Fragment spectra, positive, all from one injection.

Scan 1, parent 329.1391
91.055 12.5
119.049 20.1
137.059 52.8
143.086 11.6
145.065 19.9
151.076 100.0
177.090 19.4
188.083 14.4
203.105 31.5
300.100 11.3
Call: Ion formula C19H21O5+; adduct and structure open. (p = 0.99). Observed at 194 s.
Assigned peaks: m/z 91.055 C7H7+; m/z 119.049 C8H7O+; m/z 137.059 C8H9O2+; m/z 143.086 C11H11+; m/z 145.065 C10H9O+; m/z 151.076 C9H11O2+; m/z 188.083 C12H12O2+•; m/z 300.100 C17H16O5+•

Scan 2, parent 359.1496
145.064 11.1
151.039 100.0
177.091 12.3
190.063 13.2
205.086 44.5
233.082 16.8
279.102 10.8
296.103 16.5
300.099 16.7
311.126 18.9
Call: Likely formula C20H22O6 ([M+H]+, ion C20H23O6+). (p = 0.81). Observed at 192 s.
Candidates for C20H22O6 [M+H]+, with the chance of each: pinoresinol, COc1cc(C2OCC3C(c4ccc(O)c(OC)c4)OCC23)ccc1O, p=0.13; COc1cc(C(=O)C2COC(c3ccc(O)c(OC)c3)C2C)ccc1O, p=0.07; something else, p=0.80
Assigned peaks: m/z 145.064 C10H9O+; m/z 151.039 C8H7O3+; m/z 177.091 C11H13O2+; m/z 190.063 C11H10O3+•; m/z 205.086 C12H13O3+; m/z 233.082 C13H13O4+; m/z 279.102 C18H15O3+; m/z 296.103 C18H16O4+•; m/z 300.099 C17H16O5+•; m/z 311.126 C19H19O4+

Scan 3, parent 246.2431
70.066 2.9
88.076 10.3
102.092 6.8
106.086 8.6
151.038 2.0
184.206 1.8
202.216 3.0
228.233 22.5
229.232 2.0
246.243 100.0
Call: Ion formula C14H32NO2+; adduct and structure open. (p = 1.00). Observed at 189 s.
Assigned peaks: m/z 184.206 C12H26N+; m/z 202.216 C12H28NO+; m/z 228.233 C14H30NO+; m/z 246.243 precursor
